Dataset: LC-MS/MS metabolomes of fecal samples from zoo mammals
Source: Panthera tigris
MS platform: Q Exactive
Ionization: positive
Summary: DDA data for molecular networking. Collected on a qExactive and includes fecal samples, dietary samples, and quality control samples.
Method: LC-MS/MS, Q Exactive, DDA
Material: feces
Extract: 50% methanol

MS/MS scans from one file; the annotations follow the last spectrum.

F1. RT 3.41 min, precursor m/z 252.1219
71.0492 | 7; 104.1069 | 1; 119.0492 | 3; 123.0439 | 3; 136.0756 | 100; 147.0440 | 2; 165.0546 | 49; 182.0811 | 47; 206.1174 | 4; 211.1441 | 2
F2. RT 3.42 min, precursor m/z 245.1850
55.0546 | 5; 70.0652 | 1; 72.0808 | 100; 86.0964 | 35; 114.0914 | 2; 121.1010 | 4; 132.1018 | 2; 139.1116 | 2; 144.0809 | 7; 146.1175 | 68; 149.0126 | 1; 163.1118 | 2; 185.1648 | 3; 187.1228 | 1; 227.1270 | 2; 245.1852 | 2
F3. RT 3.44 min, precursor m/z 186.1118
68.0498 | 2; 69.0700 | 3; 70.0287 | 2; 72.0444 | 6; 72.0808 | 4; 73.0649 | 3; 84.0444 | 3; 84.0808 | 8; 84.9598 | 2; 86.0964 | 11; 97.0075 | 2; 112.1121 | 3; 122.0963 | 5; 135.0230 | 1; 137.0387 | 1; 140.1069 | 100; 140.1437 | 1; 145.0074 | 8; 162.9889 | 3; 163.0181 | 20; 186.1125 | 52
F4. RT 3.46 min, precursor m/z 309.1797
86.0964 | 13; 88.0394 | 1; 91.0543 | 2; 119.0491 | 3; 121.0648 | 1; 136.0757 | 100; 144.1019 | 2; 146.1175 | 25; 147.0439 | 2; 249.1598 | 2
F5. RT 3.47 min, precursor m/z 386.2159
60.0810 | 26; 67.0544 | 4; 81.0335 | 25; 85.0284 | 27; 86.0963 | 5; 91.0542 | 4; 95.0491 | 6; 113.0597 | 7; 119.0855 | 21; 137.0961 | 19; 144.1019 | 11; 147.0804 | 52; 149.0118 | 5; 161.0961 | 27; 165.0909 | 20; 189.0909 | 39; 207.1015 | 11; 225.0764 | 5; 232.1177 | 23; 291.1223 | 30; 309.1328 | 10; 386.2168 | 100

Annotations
F1 (252.1219): Putatively Tyr-C4:0 (C13H17NO4, [M+H]+): CCCC(=O)NC(Cc1ccc(O)cc1)C(=O)O.
Assigned peaks: 206.1174 C12H16NO2+; 182.0811 C9H12NO3+ (piece *NC(Cc1ccc(O)cc1)C(=O)O); 165.0546 C9H9O3+ (piece *C(Cc1ccc(O)cc1)C(=O)O); 147.0440 C9H7O2+; 136.0756 C8H10NO+ tyrosine immonium; 123.0439 C7H7O2+; 119.0492 C8H7O+; 71.0492 C4H7O+ (piece *C(=O)CCC)
F2 (245.1850): C12H25N2O3+; most likely C12H24N2O3 as [M+H]+. No structure assigned. Likely class: Carboxylic acids and derivatives.
Assigned peaks: 245.1852 C12H25N2O3+ (precursor); 146.1175 C7H16NO2+; 121.1010 C9H13+; 86.0964 C5H12N+; 72.0808 C4H10N+; 55.0546 C4H7+
F3 (186.1118): C9H16NO3+; most likely C9H15NO3 as [M+H]+. No structure assigned. Likely class: Carboxylic acids and derivatives. Confidence 0.88.
Assigned peaks: 186.1125 C9H16NO3+ (precursor); 140.1069 C8H14NO+; 122.0963 C8H12N+; 86.0964 C5H12N+; 84.0808 C5H10N+; 72.0444 C3H6NO+
F4 (309.1797): Level 3: related to the [M+H]+ ion of H-Tyr-Leu-OH, CC(C)CC(NC(=O)C(N)Cc1ccc(O)cc1)C(=O)O, with +CH2 (+14.0157 Da). Likely C16H24N2O4, observed as [M+H]+. Suggests one more CH2 (methylated form or homolog).
Assigned peaks: 249.1598 C14H21N2O2+; 147.0439 C9H7O2+; 146.1175 C7H16NO2+; 144.1019 C7H14NO2+; 136.0757 C8H10NO+; 121.0648 C8H9O+; 119.0491 C8H7O+; 91.0543 C7H7+; 86.0964 C5H12N+
F5 (386.2159): Tentative composition C19H32NO7+. Confidence 0.83.
Assigned peaks: 386.2168 C19H32NO7+ (precursor); 309.1328 C16H21O6+; 291.1223 C16H19O5+; 232.1177 C10H18NO5+; 225.0764 C11H13O5+; 207.1015 C12H15O3+; 189.0909 C12H13O2+; 165.0909 C10H13O2+; 161.0961 C11H13O+; 147.0804 C10H11O+; 144.1019 C7H14NO2+; 137.0961 C9H13O+; 119.0855 C9H11+; 113.0597 C6H9O2+; 95.0491 C6H7O+; 91.0542 C7H7+; 86.0963 C5H12N+; 85.0284 C4H5O2+; 81.0335 C5H5O+; 67.0544 C5H7+; 60.0810 C3H10N+
